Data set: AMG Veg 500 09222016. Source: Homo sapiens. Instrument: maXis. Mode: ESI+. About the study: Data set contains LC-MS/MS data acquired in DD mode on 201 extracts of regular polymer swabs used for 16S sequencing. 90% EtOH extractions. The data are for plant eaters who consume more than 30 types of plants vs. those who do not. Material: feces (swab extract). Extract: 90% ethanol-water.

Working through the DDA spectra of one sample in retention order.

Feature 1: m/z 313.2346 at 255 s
81.071|4% (C6H9+); 95.085|2% (C7H11+); 121.100|3% (C9H13+); 123.117|2% (C9H15+); 141.127|11% (C9H17O+); 233.231|4%; 251.238|3%; 255.231|2% (C16H31O2+ (H3NaO2 lost)); 279.232|10%; 313.235|100% (C16H34NaO4+ precursor)
-> C16H34NaO4+; most likely C16H34O4 as [M+Na]+. No structure assigned. Another ion of the same compound would help confirm this.

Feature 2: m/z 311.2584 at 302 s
79.054|18% (C6H7+); 81.070|61% (C6H9+); 83.086|25% (C6H11+); 95.085|100% (C7H11+); 97.101|19% (C7H13+); 107.086|22% (C8H11+); 109.100|78%; 121.101|21% (C9H13+); 123.118|18%; 292.261|23%
-> The ion is C19H35O3+. Class: Fatty Acyls.

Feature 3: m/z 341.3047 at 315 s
81.070|57% (C6H9+); 93.070|32% (C7H9+); 95.085|100% (C7H11+); 107.085|27% (C8H11+); 109.100|30% (C8H13+); 121.101|36% (C9H13+); 135.116|42% (C10H15+); 287.272|41%; 305.282|30% (C21H37O+ (2 H2O lost)); 323.294|54% (C21H39O2+ (H2O lost))
-> C21H41O3+; most likely C21H40O3 as [M+H]+. No structure assigned.
Possible structures for C21H40O3 [M+H]+ (probability): 0.27 henicosa-12,15-diene-1,2,4-triol, CCCCCC=CCC=CCCCCCCCC(O)CC(O)CO | 0.05 henicosa-12,15-diene-1,2,3-triol, CCCCCC=CCC=CCCCCCCCCC(O)C(O)CO | 0.68 not listed

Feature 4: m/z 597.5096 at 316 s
81.070|5% (C6H9+); 97.101|4%; 109.101|3%; 123.117|5% (C9H15+); 141.128|18% (C9H17O+); 253.252|5% (C17H33O+); 263.237|4% (C18H31O+); 281.247|7% (C18H33O2+); 299.258|100% (C18H35O3+); 300.262|15%
-> The ion is C36H69O6+. Class: Fatty Acyls.

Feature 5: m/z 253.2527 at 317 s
81.069|28% (C6H9+); 83.086|12% (C6H11+); 95.085|16% (C7H11+); 97.101|12% (C7H13+); 109.102|15% (C8H13+); 123.117|23% (C9H15+); 141.127|100% (C9H17O+); 169.158|11% (C11H21O+ (C6H12 lost)); 235.242|15% (C17H31+ (H2O lost)); 253.252|80% (C17H33O+ precursor)
-> The ion is C17H33O+.

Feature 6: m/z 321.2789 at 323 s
79.054|5% (C6H7+); 81.070|14% (C6H9+); 87.044|9% (C4H7O2+); 93.070|7% (C7H9+); 95.086|13% (C7H11+); 107.085|5% (C8H11+); 109.102|8% (C8H13+); 113.060|9% (C6H9O2+); 135.118|5%; 321.279|100% (C21H37O2+ precursor)
-> The ion is C21H37O2+.

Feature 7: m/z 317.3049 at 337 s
81.070|26% (C6H9+); 83.086|15% (C6H11+); 85.100|11% (C6H13+); 95.085|51% (C7H11+); 97.101|16% (C7H13+); 109.101|21% (C8H13+); 123.116|18% (C9H15+); 255.232|100% (C16H31O2+ (C3H10O lost)); 256.234|23%; 298.315|10%
-> C19H41O3+; most likely C19H40O3 as [M+H]+. No structure assigned.

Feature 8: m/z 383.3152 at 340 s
79.055|48% (C6H7+); 81.070|81% (C6H9+); 93.070|58% (C7H9+); 95.085|85% (C7H11+); 109.100|46%; 121.100|100% (C9H13+); 135.045|63% (C8H7O2+); 149.134|41%; 287.274|41% (C21H35+ (C2H8O4 lost)); 305.286|82%
-> C23H43O4+; most likely C23H42O4 as [M+H]+. No structure assigned. Class: Fatty Acyls.
Possible structures for C23H42O4 [M+H]+ (probability): 0.37 2,4-dihydroxyhenicosa-12,15-dienyl acetate, CCCCCC=CCC=CCCCCCCCC(O)CC(O)COC(C)=O | 0.63 not listed

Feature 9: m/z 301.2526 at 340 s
79.054|30% (C6H7+); 81.033|81% (C5H5O+); 81.070|23% (C6H9+); 93.069|29% (C7H9+); 95.049|100% (C6H7O+); 95.085|17% (C7H11+); 121.101|26% (C9H13+); 135.119|18%; 145.101|22% (C11H13+); 301.254|36% (C21H33O+ precursor)
-> The ion is C21H33O+.
Possible structures (probability): 0.44 2-[(1E,8Z,11Z)-heptadeca-1,8,11-trienyl]furan, CCCCCC=CCC=CCCCCCC=Cc1ccco1 as [M+H]+ | 0.09 1,4-Epoxy-16-hydroxyheneicos-1,3,12,14-tetraene, CCCCCC(O)C=CC=CCCCCCCCc1ccco1 as [M+H-H2O]+ | 0.47 not listed

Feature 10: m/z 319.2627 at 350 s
79.054|34% (C6H7+); 81.070|70% (C6H9+); 85.028|100% (C4H5O2+); 93.070|34% (C7H9+); 95.085|71% (C7H11+); 109.101|28% (C8H13+); 121.101|23% (C9H13+); 133.101|30% (C10H13+); 159.117|27% (C12H15+); 319.263|53% (C21H35O2+ precursor)
-> The ion is C21H35O2+.
Possible structures for C21H34O2 [M+H]+ (probability): 0.26 1-Hydroxy-2,5,12,15-heneicosatetraen-4-one, CCCCCC=CCC=CCCCCCC=CC(=O)C=CCO | 0.05 henicosa-12,15,18-triene-2,4-dione, CCC=CCC=CCC=CCCCCCCCC(=O)CC(C)=O | 0.69 not listed

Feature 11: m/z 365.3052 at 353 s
79.054|42% (C6H7+); 81.070|66% (C6H9+); 93.069|68% (C7H9+); 95.085|100% (C7H11+); 109.102|71% (C8H13+); 121.100|54% (C9H13+); 135.115|41%; 149.133|32% (C11H17+); 287.272|31% (C21H35+ (C2H6O3 lost)); 305.282|27% (C21H37O+ (C2H4O2 lost))
-> The ion is C23H41O3+.

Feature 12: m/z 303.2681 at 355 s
79.054|32% (C6H7+); 81.033|100% (C5H5O+); 81.069|40% (C6H9+); 83.085|30% (C6H11+); 91.053|31% (C7H7+); 93.070|30% (C7H9+); 95.085|60% (C7H11+); 97.100|27% (C7H13+); 131.085|23% (C10H11+); 303.269|59% (C21H35O+ precursor)
-> The ion is C21H35O+.
Possible structures for C21H34O [M+H]+ (probability): 0.11 2-[(8Z,11Z)-heptadeca-8,11-dienyl]furan, CCCCCC=CCC=CCCCCCCCc1ccco1 | 0.89 not listed

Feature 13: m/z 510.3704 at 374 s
95.085|5% (C7H11+); 121.101|5% (C9H13+); 135.116|7% (C10H15+); 142.026|100% (C2H9NO4P+); 147.115|12%; 161.132|9% (C12H17+); 199.167|13%; 227.201|11%; 369.352|64%; 370.356|20%
-> [M+H]+ of C29H52NO4P; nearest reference CC(C)CCCC(C)C1CCC2C3CC=C4CC(OP(=O)(O)OCCN)CCC4(C)C3CCC12C, or a close isomer.

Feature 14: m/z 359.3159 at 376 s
81.069|84% (C6H9+); 83.085|44% (C6H11+); 95.086|100% (C7H11+); 97.101|52% (C7H13+); 109.101|85% (C8H13+); 111.116|39% (C8H15+); 123.116|55% (C9H15+); 137.134|29%; 263.272|20% (C19H35+ (C2H8O4 lost)); 281.284|32% (C19H37O+ (C2H6O3 lost))
-> C21H43O4+; most likely C21H42O4 as [M+H]+. No structure assigned. Class: Fatty Acyls.
Possible structures for C21H42O4 [M+H]+ (probability): 0.15 CCCCCCCCCCCCCCCC(O)CC(O)COC(C)=O (in silico) | 0.85 not listed

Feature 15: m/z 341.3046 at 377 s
81.070|62% (C6H9+); 83.086|55% (C6H11+); 85.105|26%; 95.085|100% (C7H11+); 97.101|71% (C7H13+); 109.102|40% (C8H13+); 111.116|50% (C8H15+); 123.116|43% (C9H15+); 281.283|19% (C19H37O+ (C2H4O2 lost)); 323.295|20%
-> The ion is C21H41O3+.

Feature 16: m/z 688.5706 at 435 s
242.248|18% (C15H32NO+); 256.263|16% (C16H34NO+); 270.279|22% (C17H36NO+); 284.296|16%; 508.507|66% (C33H66NO2+); 509.513|16%; 526.519|100% (C33H68NO3+); 527.521|40%; 685.487|46%; 686.488|20%
-> C39H78NO8+; most likely C39H77NO8 as [M+H]+. No structure assigned. Class: Sphingolipids.

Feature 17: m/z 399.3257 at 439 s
81.070|4% (C6H9+); 95.085|7% (C7H11+); 107.085|4% (C8H11+); 109.100|3%; 121.103|3%; 135.116|5% (C10H15+); 137.059|11% (C8H9O2+); 163.075|3% (C10H11O2+); 247.242|3% (C18H31+); 399.326|100% (C27H43O2+ precursor)
-> The ion is C27H43O2+.
Possible structures (probability): 0.10 Calcitriol, C=C1C(=CC=C2CCCC3(C)C2CCC3C(C)CCCC(C)(C)O)CC(O)CC1O as [M+H-H2O]+ | 0.08 Secalciferol, C=C1CCC(O)CC1=CC=C1CCCC2(C)C1CCC2C(C)CCC(O)C(C)(C)O as [M+H-H2O]+ | 0.07 CC(C)CCCC(C)C1CCC2C3CCC45OC4C(=O)C=CC5(C)C3CCC12C as [M+H]+ | 0.06 Tacalcitol, C=C1C(=CC=C2CCCC3(C)C2CCC3C(C)CCC(O)C(C)C)CC(O)CC1O as [M+H-H2O]+ | 0.04 CC(C)CCCC(C)C1CCC2C3CCC4=CC(=O)C(O)=CC4(C)C3CCC12C as [M+H]+ | 0.65 not listed

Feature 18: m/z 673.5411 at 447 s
145.101|7% (C11H13+); 149.132|10% (C11H17+); 245.152|7%; 309.256|21%; 310.262|8%; 337.250|19%; 355.263|100% (C24H35O2+); 356.265|26%; 357.278|12% (C24H37O2+); 373.273|31% (C24H37O3+)
-> C42H73O6+; most likely C42H72O6 as [M+H]+. No structure assigned.
Possible structures for C42H72O6 [M+H]+ (probability): 0.09 CCCCCCC(O)CCCCCCCCCCC(=O)OC1CCC2(C)C(CCC3C2CC(=O)C2(C)C(C(C)CCC(=O)O)CCC32)C1 (in silico) | 0.07 CCCCCCCCC=CCCCCCCCC(=O)OC1CCC2(C)C(C1)CC(O)C1C2CC(O)C2(C)C(C(C)CCC(=O)O)CCC12 | 0.84 not listed

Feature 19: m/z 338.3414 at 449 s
83.085|13% (C6H11+); 97.100|12% (C7H13+); 100.076|8% (C5H10NO+); 109.101|7% (C8H13+); 121.099|7%; 135.115|8%; 303.306|16%; 321.315|30% (C22H41O+ (NH3 lost)); 322.318|7%; 338.342|100% (C22H44NO+ precursor)
-> C22H44NO+; most likely C22H43NO as [M+H]+. No structure assigned. Class: Fatty Acyls.

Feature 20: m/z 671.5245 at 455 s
215.180|14%; 299.258|55% (C18H35O3+); 300.262|9%; 309.256|27%; 310.263|10%; 337.252|22% (C24H33O+); 355.263|100% (C24H35O2+); 356.265|23%; 357.278|24% (C24H37O2+); 373.275|19%
-> C42H71O6+; most likely C42H70O6 as [M+H]+. No structure assigned.

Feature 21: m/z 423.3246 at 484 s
81.070|47% (C6H9+); 93.070|13% (C7H9+); 95.085|21% (C7H11+); 135.117|10% (C10H15+); 137.096|10% (C9H13O+); 137.131|13% (C10H17+); 165.091|100% (C10H13O2+); 166.094|13%; 205.123|18%; 231.139|10%
-> The ion is C29H43O2+.
Possible structures (probability): 0.30 Vatiquinone, CC(C)=CCCC(C)=CCCC(C)=CCCC(C)(O)CCC1=C(C)C(=O)C(C)=C(C)C1=O as [M+H-H2O]+ | 0.10 CC(C)=CCCC(C)=CC=CC(C)=CCCC1(C)CCc2c(C)c(O)c(C)c(C)c2O1 as [M+H]+ | 0.60 not listed

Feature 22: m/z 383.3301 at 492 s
81.070|8% (C6H9+); 97.065|20% (C6H9O+); 107.086|4% (C8H11+); 109.065|24% (C7H9O+); 109.100|6% (C8H13+); 123.080|6% (C8H11O+); 145.100|5% (C11H13+); 199.147|5% (C15H19+); 213.167|4%; 383.332|100% (C27H43O+ precursor)
-> The ion is C27H43O+. Class: Steroids and steroid derivatives.
Possible structures for C27H42O [M+H]+ (probability): 0.30 CC(C)=CCCC(C)C1CCC2C3CC=C4CC(=O)CCC4(C)C3CCC12C | 0.06 CCC(C)C=CC(C)C1CCC2C3CCC4=CC(=O)CCC4(C)C3CCC12C | 0.64 not listed

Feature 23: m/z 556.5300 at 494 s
81.069|6% (C6H9+); 252.269|16% (C17H34N+); 270.280|26%; 271.283|10%; 288.289|8% (C17H38NO2+); 520.507|17% (C34H66NO2+ (2 H2O lost)); 536.501|6%; 538.518|100% (C34H68NO3+ (H2O lost)); 539.521|26%; 556.529|57% (C34H70NO4+ precursor)
-> C34H70NO4+; most likely C34H69NO4 as [M+H]+. No structure assigned.

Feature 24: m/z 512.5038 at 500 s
227.200|13% (C14H27O2+); 240.269|7% (C16H34N+); 242.248|25% (C15H32NO+); 252.268|25% (C17H34N+); 270.278|43% (C17H36NO+); 271.283|9%; 288.289|14% (C17H38NO2+); 494.493|100% (C32H64NO2+ (H2O lost)); 495.497|27%; 512.505|31% (C32H66NO3+ precursor)
-> C32H66NO3+; most likely C32H65NO3 as [M+H]+. No structure assigned.

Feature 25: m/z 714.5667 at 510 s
147.117|4% (C11H15+); 158.082|4%; 161.133|4%; 211.149|5%; 215.179|5% (C16H23+); 321.258|7% (C24H33+); 339.268|12% (C24H35O+); 340.271|4%; 414.300|100% (C26H40NO3+); 415.303|24%
-> C44H76NO6+; most likely C44H75NO6 as [M+H]+. No structure assigned. Class: Steroids and steroid derivatives.
Possible structures for C44H75NO6 [M+H]+ (probability): 0.14 CCCCCCCCC=CCCCCCCCC(=O)OC1CCC2(C)C(CCC3C2CC(O)C2(C)C(C(C)CCC(=O)NCC(=O)O)CCC32)C1 (in silico) | 0.86 not listed

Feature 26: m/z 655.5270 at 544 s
81.070|26% (C6H9+); 145.101|41% (C11H13+); 161.132|18% (C12H17+); 245.154|19% (C16H21O2+); 309.256|68% (C23H33+); 310.262|17%; 337.251|22% (C24H33O+); 355.263|100% (C24H35O2+); 356.268|21%; 357.277|37% (C24H37O2+)
-> C42H71O5+; most likely C42H70O5 as [M+H]+. No structure assigned.
Possible structures for C42H70O5 [M+H]+ (probability): 0.19 12-keto lithocholic acid-oleic acid, CCCCCCCCC=CCCCCCCCC(=O)OC1CCC2(C)C(CCC3C2CC(=O)C2(C)C(C(C)CCC(=O)O)CCC32)C1 (in silico) | 0.81 not listed

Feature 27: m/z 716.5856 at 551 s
145.100|4%; 158.079|5%; 159.116|5% (C12H15+); 211.147|6% (C16H19+); 225.162|4%; 321.262|7%; 339.269|12%; 414.300|100% (C26H40NO3+); 415.303|31%; 432.305|4%
-> C44H78NO6+; most likely C44H77NO6 as [M+H]+. No structure assigned. Class: Steroids and steroid derivatives.
Possible structures for C44H77NO6 [M+H]+ (probability): 0.48 CCCCCCCCCCCCCCCCCC(=O)OC1CCC2(C)C(CCC3C2CC(O)C2(C)C(C(C)CCC(=O)NCC(=O)O)CCC32)C1 | 0.52 not listed

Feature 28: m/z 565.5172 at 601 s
83.085|17% (C6H11+); 95.086|17% (C7H11+); 97.100|15% (C7H13+); 121.100|10% (C9H13+); 135.117|12% (C10H15+); 247.239|14%; 265.252|100% (C18H33O+); 266.256|17%; 310.310|13%; 529.506|11%
-> The ion is C36H69O4+. Class: Fatty Acyls.
